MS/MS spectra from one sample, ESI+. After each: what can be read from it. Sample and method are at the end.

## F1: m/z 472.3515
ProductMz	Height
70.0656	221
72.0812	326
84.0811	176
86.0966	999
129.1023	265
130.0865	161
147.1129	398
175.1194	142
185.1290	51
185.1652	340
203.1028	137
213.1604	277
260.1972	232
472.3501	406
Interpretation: Likely formula C23H45N5O5 ([M+H]+, ion C23H46N5O5+). Likely class: Polypeptides. Estimated probability 0.93. RT = 77 s.
Assigned peaks: m/z 70.0656 C4H8N+; m/z 72.0812 C4H10N+; m/z 84.0811 C5H10N+; m/z 86.0966 C5H12N+; m/z 129.1023 C6H13N2O+; m/z 130.0865 C6H12NO2+; m/z 147.1129 C6H15N2O2+; m/z 175.1194 C6H15N4O2+; m/z 185.1290 C9H17N2O2+; m/z 185.1652 C10H21N2O+; m/z 203.1028 C8H15N2O4+; m/z 213.1604 C11H21N2O2+; m/z 260.1972 C12H26N3O3+; m/z 472.3501 C23H46N5O5+ precursor

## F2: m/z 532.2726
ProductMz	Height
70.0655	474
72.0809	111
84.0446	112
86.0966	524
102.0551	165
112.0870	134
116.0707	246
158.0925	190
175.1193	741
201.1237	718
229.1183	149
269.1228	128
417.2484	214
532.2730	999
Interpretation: Formula only (level 4): C21H37N7O9, [M+H]+. RT = 121 s.
Assigned peaks: m/z 70.0655 C4H8N+; m/z 72.0809 C4H10N+; m/z 84.0446 C4H6NO+; m/z 86.0966 C5H12N+; m/z 102.0551 C4H8NO2+; m/z 112.0870 C5H10N3+; m/z 116.0707 C5H10NO2+; m/z 158.0925 C6H12N3O2+; m/z 175.1193 C6H15N4O2+; m/z 201.1237 C9H17N2O3+; m/z 229.1183 C10H17N2O4+; m/z 269.1228 C10H21O8+; m/z 532.2730 C21H38N7O9+ precursor

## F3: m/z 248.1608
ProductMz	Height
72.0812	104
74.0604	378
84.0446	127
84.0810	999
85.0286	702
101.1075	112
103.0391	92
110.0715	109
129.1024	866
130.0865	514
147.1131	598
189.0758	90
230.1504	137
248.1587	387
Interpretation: Likely formula C10H21N3O4 ([M+H]+, ion C10H22N3O4+). Likely class: Carboxylic acids and derivatives. Estimated probability 0.99. RT = 14 s.
Ranked candidates for C10H21N3O4 [M+H]+: Thr-Lys, CC(O)C(N)C(=O)NC(CCCCN)C(=O)O, p=0.39; Lysyl threonine, CC(O)C(NC(=O)C(N)CCCCN)C(=O)O, p=0.07; other, p=0.54
Assigned peaks: m/z 72.0812 C4H10N+; m/z 74.0604 C3H8NO+; m/z 84.0446 C4H6NO+; m/z 84.0810 C5H10N+; m/z 85.0286 C4H5O2+; m/z 101.1075 C5H13N2+; m/z 103.0391 C4H7O3+; m/z 110.0715 C5H8N3+; m/z 129.1024 C6H13N2O+; m/z 130.0865 C6H12NO2+; m/z 147.1131 C6H15N2O2+; m/z 230.1504 C10H20N3O3+; m/z 248.1587 C10H22N3O4+ precursor

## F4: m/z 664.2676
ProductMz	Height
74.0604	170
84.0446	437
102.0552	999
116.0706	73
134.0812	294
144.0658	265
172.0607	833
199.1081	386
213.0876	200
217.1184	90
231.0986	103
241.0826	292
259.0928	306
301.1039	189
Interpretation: Likely formula C26H41N5O15 ([M+H]+, ion C26H42N5O15+). Likely class: Carboxylic acids and derivatives. Estimated probability 0.93. RT = 53 s.
Ranked candidates for C26H41N5O15 [M+H]+: COC(=O)C(NC(=O)C(NC(=O)C(CCC(=O)O)NC(=O)C(CCC(=O)O)NC(=O)C(CCC(=O)O)NC(C)=O)C(C)O)C(C)O (in silico), p=0.12; other, p=0.88
Assigned peaks: m/z 74.0604 C3H8NO+; m/z 84.0446 C4H6NO+; m/z 102.0552 C4H8NO2+; m/z 116.0706 C5H10NO2+; m/z 134.0812 C5H12NO3+; m/z 144.0658 C6H10NO3+; m/z 172.0607 C7H10NO4+; m/z 199.1081 C9H15N2O3+; m/z 213.0876 C9H13N2O4+; m/z 217.1184 C9H17N2O4+; m/z 231.0986 C9H15N2O5+; m/z 241.0826 C10H13N2O5+; m/z 259.0928 C10H15N2O6+; m/z 301.1039 C12H17N2O7+

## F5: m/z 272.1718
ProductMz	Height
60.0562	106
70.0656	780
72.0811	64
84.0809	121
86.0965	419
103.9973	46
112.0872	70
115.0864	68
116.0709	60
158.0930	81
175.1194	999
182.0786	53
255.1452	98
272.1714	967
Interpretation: Likely formula C11H21N5O3 ([M+H]+, ion C11H22N5O3+). Likely class: Carboxylic acids and derivatives. Estimated probability 0.99. RT = 94 s.
Ranked candidates for C11H21N5O3 [M+H]+: NC(N)=NCCCC(N)C(=O)OC(=O)C1CCCN1, p=0.17; NC(N)=NCCCC(N)C(=O)N1CCCC1C(=O)O, p=0.08; Prolylarginine, N=C(N)NCCCC(NC(=O)C1CCCN1)C(=O)O, p=0.03; other, p=0.72
Assigned peaks: m/z 70.0656 C4H8N+; m/z 72.0811 C4H10N+; m/z 84.0809 C5H10N+; m/z 86.0965 C5H12N+; m/z 112.0872 C5H10N3+; m/z 115.0864 C5H11N2O+; m/z 116.0709 C5H10NO2+; m/z 158.0930 C6H12N3O2+; m/z 175.1194 C6H15N4O2+; m/z 255.1452 C11H19N4O3+; m/z 272.1714 C11H22N5O3+ precursor

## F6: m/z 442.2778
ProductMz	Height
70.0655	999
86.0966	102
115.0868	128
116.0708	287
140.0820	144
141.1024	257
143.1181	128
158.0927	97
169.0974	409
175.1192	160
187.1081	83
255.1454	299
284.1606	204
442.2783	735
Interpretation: Likely formula C19H35N7O5 ([M+H]+, ion C19H36N7O5+). Likely class: Polypeptides. Estimated probability 0.94. RT = 29 s.
Assigned peaks: m/z 70.0655 C4H8N+; m/z 86.0966 C5H12N+; m/z 115.0868 C5H11N2O+; m/z 116.0708 C5H10NO2+; m/z 140.0820 C6H10N3O+; m/z 141.1024 C7H13N2O+; m/z 143.1181 C7H15N2O+; m/z 158.0927 C6H12N3O2+; m/z 169.0974 C8H13N2O2+; m/z 175.1192 C6H15N4O2+; m/z 187.1081 C8H15N2O3+; m/z 255.1454 C11H19N4O3+; m/z 284.1606 C13H22N3O4+; m/z 442.2783 C19H36N7O5+ precursor

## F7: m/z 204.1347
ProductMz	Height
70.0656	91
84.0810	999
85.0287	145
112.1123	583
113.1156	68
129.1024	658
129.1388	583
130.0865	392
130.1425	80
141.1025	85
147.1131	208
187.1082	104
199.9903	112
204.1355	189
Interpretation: Ion formula C8H18N3O3+; adduct and structure open. Estimated probability 0.94. RT = 13 s.
Assigned peaks: m/z 70.0656 C4H8N+; m/z 84.0810 C5H10N+; m/z 85.0287 C4H5O2+; m/z 112.1123 C7H14N+; m/z 129.1024 C6H13N2O+; m/z 129.1388 C7H17N2+; m/z 130.0865 C6H12NO2+; m/z 141.1025 C7H13N2O+; m/z 147.1131 C6H15N2O2+; m/z 187.1082 C8H15N2O3+; m/z 204.1355 C8H18N3O3+ precursor

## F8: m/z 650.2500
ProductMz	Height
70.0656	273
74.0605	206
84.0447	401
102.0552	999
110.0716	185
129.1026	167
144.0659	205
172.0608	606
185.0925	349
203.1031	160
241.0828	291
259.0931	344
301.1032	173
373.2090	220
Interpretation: Likely formula C25H39N5O15 ([M+H]+, ion C25H40N5O15+). Estimated probability 0.94. RT = 28 s.
Ranked candidates for C25H39N5O15 [M+H]+: CC(=O)NC(CCC(=O)O)C(=O)NC(CCC(=O)O)C(=O)NC(CCC(=O)O)C(=O)NC(C(=O)NC(C(=O)O)C(C)O)C(C)O (in silico), p=0.19; other, p=0.81
Assigned peaks: m/z 70.0656 C4H8N+; m/z 74.0605 C3H8NO+; m/z 84.0447 C4H6NO+; m/z 102.0552 C4H8NO2+; m/z 110.0716 C5H8N3+; m/z 129.1026 C6H13N2O+; m/z 144.0659 C6H10NO3+; m/z 172.0608 C7H10NO4+; m/z 185.0925 C8H13N2O3+; m/z 203.1031 C8H15N2O4+; m/z 241.0828 C10H13N2O5+; m/z 259.0931 C10H15N2O6+; m/z 301.1032 C12H17N2O7+

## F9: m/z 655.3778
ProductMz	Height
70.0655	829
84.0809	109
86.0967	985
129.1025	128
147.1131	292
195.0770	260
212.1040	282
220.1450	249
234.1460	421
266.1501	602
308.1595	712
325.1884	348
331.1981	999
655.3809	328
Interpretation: Likely formula C29H50N8O9 ([M+H]+, ion C29H51N8O9+). Estimated probability 0.96. RT = 34 s.
Assigned peaks: m/z 70.0655 C4H8N+; m/z 84.0809 C5H10N+; m/z 86.0967 C5H12N+; m/z 129.1025 C6H13N2O+; m/z 147.1131 C6H15N2O2+; m/z 195.0770 C9H11N2O3+; m/z 212.1040 C9H14N3O3+; m/z 220.1450 C12H18N3O+; m/z 266.1501 C13H20N3O3+; m/z 655.3809 C29H51N8O9+ precursor

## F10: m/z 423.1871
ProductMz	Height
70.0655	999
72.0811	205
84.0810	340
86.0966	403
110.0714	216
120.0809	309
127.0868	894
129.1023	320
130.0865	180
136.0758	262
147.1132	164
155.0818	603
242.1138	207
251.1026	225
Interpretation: Likely formula C19H26N4O7 ([M+H]+, ion C19H27N4O7+). Likely class: Polypeptides. Estimated probability 0.99. RT = 35 s.
Ranked candidates for C19H26N4O7 [M+H]+: NCC(=O)N1CCCC1C(=O)NC(CO)C(=O)NC(Cc1ccc(O)cc1)C(=O)O (in silico), p=0.13; NCC(=O)N1CCCC1C(=O)NC(Cc1ccc(O)cc1)C(=O)NC(CO)C(=O)O (in silico), p=0.03; O=C(CNC(=O)C1CCCN1)NC(CO)C(=O)NC(Cc1ccc(O)cc1)C(=O)O (in silico), p=0.03; other, p=0.81
Assigned peaks: m/z 70.0655 C4H8N+; m/z 72.0811 C4H10N+; m/z 84.0810 C5H10N+; m/z 86.0966 C5H12N+; m/z 110.0714 C5H8N3+; m/z 120.0809 C8H10N+; m/z 127.0868 C6H11N2O+; m/z 129.1023 C6H13N2O+; m/z 130.0865 C6H12NO2+; m/z 136.0758 C8H10NO+; m/z 147.1132 C6H15N2O2+; m/z 155.0818 C7H11N2O2+; m/z 242.1138 C10H16N3O4+; m/z 251.1026 C12H15N2O4+

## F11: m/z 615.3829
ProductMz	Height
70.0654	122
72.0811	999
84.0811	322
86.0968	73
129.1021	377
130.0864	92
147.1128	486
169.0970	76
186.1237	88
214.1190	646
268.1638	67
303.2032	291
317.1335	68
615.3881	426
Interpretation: Ion formula C27H51N8O8+; adduct and structure open. Estimated probability 0.97. RT = 43 s.
Assigned peaks: m/z 70.0654 C4H8N+; m/z 72.0811 C4H10N+; m/z 84.0811 C5H10N+; m/z 86.0968 C5H12N+; m/z 129.1021 C6H13N2O+; m/z 130.0864 C6H12NO2+; m/z 147.1128 C6H15N2O2+; m/z 169.0970 C8H13N2O2+; m/z 186.1237 C8H16N3O2+; m/z 214.1190 C9H16N3O3+; m/z 615.3881 C27H51N8O8+ precursor

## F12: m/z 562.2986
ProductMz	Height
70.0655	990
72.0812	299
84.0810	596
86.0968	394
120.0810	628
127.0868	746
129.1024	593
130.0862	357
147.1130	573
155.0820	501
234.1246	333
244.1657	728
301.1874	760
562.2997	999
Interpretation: Likely formula C26H39N7O7 ([M+H]+, ion C26H40N7O7+). Likely class: Polypeptides. Estimated probability 0.94. RT = 33 s.
Ranked candidates for C26H39N7O7 [M+H]+: NCCCCC(NC(=O)C1CCCN1C(=O)CNC(=O)C(Cc1ccccc1)NC(=O)C(N)CC(N)=O)C(=O)O (in silico), p=0.23; other, p=0.77
Assigned peaks: m/z 70.0655 C4H8N+; m/z 72.0812 C4H10N+; m/z 84.0810 C5H10N+; m/z 86.0968 C5H12N+; m/z 120.0810 C8H10N+; m/z 127.0868 C6H11N2O+; m/z 129.1024 C6H13N2O+; m/z 130.0862 C6H12NO2+; m/z 147.1130 C6H15N2O2+; m/z 155.0820 C7H11N2O2+; m/z 234.1246 C12H16N3O2+; m/z 244.1657 C11H22N3O3+; m/z 301.1874 C13H25N4O4+; m/z 562.2997 C26H40N7O7+ precursor

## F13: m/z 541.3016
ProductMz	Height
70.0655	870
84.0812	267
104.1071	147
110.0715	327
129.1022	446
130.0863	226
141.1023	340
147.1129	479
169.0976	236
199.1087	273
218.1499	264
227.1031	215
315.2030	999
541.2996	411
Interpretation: Likely formula C24H40N6O8 ([M+H]+, ion C24H41N6O8+). Likely class: Polypeptides. Estimated probability 0.98. RT = 18 s.
Ranked candidates for C24H40N6O8 [M+H]+: CC(NC(=O)C1CCCN1C(=O)C(CCC(=O)O)NC(=O)C1CCCN1)C(=O)NC(CCCCN)C(=O)O (in silico), p=0.22; other, p=0.78
Assigned peaks: m/z 70.0655 C4H8N+; m/z 84.0812 C5H10N+; m/z 104.1071 C5H14NO+; m/z 110.0715 C5H8N3+; m/z 129.1022 C6H13N2O+; m/z 130.0863 C6H12NO2+; m/z 141.1023 C7H13N2O+; m/z 147.1129 C6H15N2O2+; m/z 169.0976 C8H13N2O2+; m/z 199.1087 C9H15N2O3+; m/z 218.1499 C9H20N3O3+; m/z 227.1031 C10H15N2O4+; m/z 315.2030 C14H27N4O4+; m/z 541.2996 C24H41N6O8+ precursor

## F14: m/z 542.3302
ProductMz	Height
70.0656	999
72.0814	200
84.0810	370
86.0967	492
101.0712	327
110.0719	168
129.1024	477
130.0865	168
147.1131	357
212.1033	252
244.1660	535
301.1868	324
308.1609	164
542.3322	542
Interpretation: Likely formula C24H43N7O7 ([M+H]+, ion C24H44N7O7+). Likely class: Polypeptides. Estimated probability 0.93. RT = 25 s.
Ranked candidates for C24H43N7O7 [M+H]+: CC(C)CC(NC(=O)C1CCCN1C(=O)C(N)CC(N)=O)C(=O)NC(C)C(=O)NC(CCCCN)C(=O)O (in silico), p=0.15; other, p=0.85
Assigned peaks: m/z 70.0656 C4H8N+; m/z 72.0814 C4H10N+; m/z 84.0810 C5H10N+; m/z 86.0967 C5H12N+; m/z 101.0712 C4H9N2O+; m/z 110.0719 C5H8N3+; m/z 129.1024 C6H13N2O+; m/z 130.0865 C6H12NO2+; m/z 147.1131 C6H15N2O2+; m/z 212.1033 C9H14N3O3+; m/z 244.1660 C11H22N3O3+; m/z 301.1868 C13H25N4O4+; m/z 308.1609 C15H22N3O4+; m/z 542.3322 C24H44N7O7+ precursor

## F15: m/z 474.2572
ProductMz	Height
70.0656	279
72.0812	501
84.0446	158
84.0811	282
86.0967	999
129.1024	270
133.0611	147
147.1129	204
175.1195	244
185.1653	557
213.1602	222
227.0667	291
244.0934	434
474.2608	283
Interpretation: Likely formula C20H35N5O8 ([M+H]+, ion C20H36N5O8+). Estimated probability 0.96. RT = 24 s.
Assigned peaks: m/z 70.0656 C4H8N+; m/z 72.0812 C4H10N+; m/z 84.0446 C4H6NO+; m/z 84.0811 C5H10N+; m/z 86.0967 C5H12N+; m/z 129.1024 C6H13N2O+; m/z 133.0611 C4H9N2O3+; m/z 147.1129 C6H15N2O2+; m/z 175.1195 C6H15N4O2+; m/z 185.1653 C10H21N2O+; m/z 213.1602 C11H21N2O2+; m/z 227.0667 C9H11N2O5+; m/z 244.0934 C9H14N3O5+; m/z 474.2608 C20H36N5O8+ precursor

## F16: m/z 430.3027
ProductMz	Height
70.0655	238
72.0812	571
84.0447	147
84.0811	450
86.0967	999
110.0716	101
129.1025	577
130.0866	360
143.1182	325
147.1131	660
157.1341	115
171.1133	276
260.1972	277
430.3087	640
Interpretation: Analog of isoleucylisoleucyllysine (CCC(C)C(N)C(=O)NC(C(=O)NC(CCCCN)C(=O)O)C(C)CC); mass difference +57.0215, +C2H3NO. Formula C20H39N5O5, [M+H]+. The formula is firmer than the structure. RT = 26 s.
Assigned peaks: m/z 70.0655 C4H8N+; m/z 72.0812 C4H10N+; m/z 84.0447 C4H6NO+; m/z 84.0811 C5H10N+; m/z 86.0967 C5H12N+; m/z 110.0716 C5H8N3+; m/z 129.1025 C6H13N2O+; m/z 130.0866 C6H12NO2+; m/z 143.1182 C7H15N2O+; m/z 147.1131 C6H15N2O2+; m/z 260.1972 C12H26N3O3+

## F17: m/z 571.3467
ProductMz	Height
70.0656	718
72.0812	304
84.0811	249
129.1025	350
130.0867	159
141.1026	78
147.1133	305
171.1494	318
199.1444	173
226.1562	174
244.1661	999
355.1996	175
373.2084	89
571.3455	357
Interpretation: Likely formula C26H46N6O8 ([M+H]+, ion C26H47N6O8+). Likely class: Carboxylic acids and derivatives. Estimated probability 0.98. RT = 23 s.
Ranked candidates for C26H46N6O8 [M+H]+: CC(C)C(N)C(=O)NC(C(=O)NC(CCC(=O)O)C(=O)N1CCCC1C(=O)NC(CCCCN)C(=O)O)C(C)C (in silico), p=0.20; other, p=0.80
Assigned peaks: m/z 70.0656 C4H8N+; m/z 72.0812 C4H10N+; m/z 84.0811 C5H10N+; m/z 129.1025 C6H13N2O+; m/z 130.0867 C6H12NO2+; m/z 141.1026 C7H13N2O+; m/z 147.1133 C6H15N2O2+; m/z 171.1494 C9H19N2O+; m/z 199.1444 C10H19N2O2+; m/z 226.1562 C11H20N3O2+; m/z 244.1661 C11H22N3O3+; m/z 373.2084 C16H29N4O6+; m/z 571.3455 C26H47N6O8+ precursor

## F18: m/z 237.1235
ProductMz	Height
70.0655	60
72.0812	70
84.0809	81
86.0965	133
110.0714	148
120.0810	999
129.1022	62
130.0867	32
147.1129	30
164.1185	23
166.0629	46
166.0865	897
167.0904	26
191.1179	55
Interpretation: Likely formula C12H16N2O3 ([M+H]+, ion C12H17N2O3+). Likely class: Carboxylic acids and derivatives. Estimated probability 0.99. RT = 44 s.
Ranked candidates for C12H16N2O3 [M+H]+: Ala-phe, CC(N)C(=O)NC(Cc1ccccc1)C(=O)O, p=0.26; beta-Ala-Phe, NCCC(=O)NC(Cc1ccccc1)C(=O)O, p=0.05; 2-[[2-(methylamino)acetyl]amino]-3-phenylpropanoic acid, CNCC(=O)NC(Cc1ccccc1)C(=O)O (in silico), p=0.03; other, p=0.66
Assigned peaks: m/z 70.0655 C4H8N+; m/z 72.0812 C4H10N+; m/z 84.0809 C5H10N+; m/z 86.0965 C5H12N+; m/z 120.0810 C8H10N+; m/z 129.1022 C6H13N2O+; m/z 166.0865 C9H12NO2+; m/z 191.1179 C11H15N2O+

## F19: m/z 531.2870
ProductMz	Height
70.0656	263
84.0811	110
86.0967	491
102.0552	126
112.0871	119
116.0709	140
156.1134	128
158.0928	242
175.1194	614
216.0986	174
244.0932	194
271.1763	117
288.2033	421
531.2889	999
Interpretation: Likely formula C21H38N8O8 ([M+H]+, ion C21H39N8O8+). Likely class: Polypeptides. Estimated probability 0.98. RT = 19 s.
Ranked candidates for C21H38N8O8 [M+H]+: CC(C)CC(NC(=O)C(CCC(=O)O)NC(=O)C(N)CC(N)=O)C(=O)NC(CCCNC(=N)N)C(=O)O (in silico), p=0.15; CCC(C)C(NC(=O)C(CCC(=O)O)NC(=O)C(N)CC(N)=O)C(=O)NC(CCCNC(=N)N)C(=O)O (in silico), p=0.05; other, p=0.80
Assigned peaks: m/z 70.0656 C4H8N+; m/z 84.0811 C5H10N+; m/z 86.0967 C5H12N+; m/z 102.0552 C4H8NO2+; m/z 112.0871 C5H10N3+; m/z 116.0709 C5H10NO2+; m/z 156.1134 C7H14N3O+; m/z 158.0928 C6H12N3O2+; m/z 175.1194 C6H15N4O2+; m/z 244.0932 C9H14N3O5+; m/z 271.1763 C12H23N4O3+; m/z 288.2033 C12H26N5O3+; m/z 531.2889 C21H39N8O8+ precursor

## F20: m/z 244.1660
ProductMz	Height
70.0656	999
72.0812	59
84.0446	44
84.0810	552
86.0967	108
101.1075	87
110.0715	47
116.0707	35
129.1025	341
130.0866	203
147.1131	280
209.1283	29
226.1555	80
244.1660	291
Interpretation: Likely formula C11H21N3O3 ([M+H]+, ion C11H22N3O3+). Likely class: Carboxylic acids and derivatives. Estimated probability 0.97. RT = 14 s.
Ranked candidates for C11H21N3O3 [M+H]+: Lysylproline, NCCCCC(N)C(=O)N1CCCC1C(=O)O, p=0.16; prolyllysine, NCCCCC(NC(=O)C1CCCN1)C(=O)O, p=0.14; other, p=0.70
Assigned peaks: m/z 70.0656 C4H8N+; m/z 72.0812 C4H10N+; m/z 84.0446 C4H6NO+; m/z 84.0810 C5H10N+; m/z 86.0967 C5H12N+; m/z 101.1075 C5H13N2+; m/z 110.0715 C5H8N3+; m/z 129.1025 C6H13N2O+; m/z 130.0866 C6H12NO2+; m/z 147.1131 C6H15N2O2+; m/z 226.1555 C11H20N3O2+; m/z 244.1660 C11H22N3O3+ precursor

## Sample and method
Species: Mus musculus
Instrument: Q Exactive
Preparation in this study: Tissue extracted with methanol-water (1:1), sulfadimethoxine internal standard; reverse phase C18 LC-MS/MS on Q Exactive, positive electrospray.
Extract: methanol-water (1:1)
Method: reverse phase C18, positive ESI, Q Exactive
Dataset: ABX 3D Mouse Plates 1-16
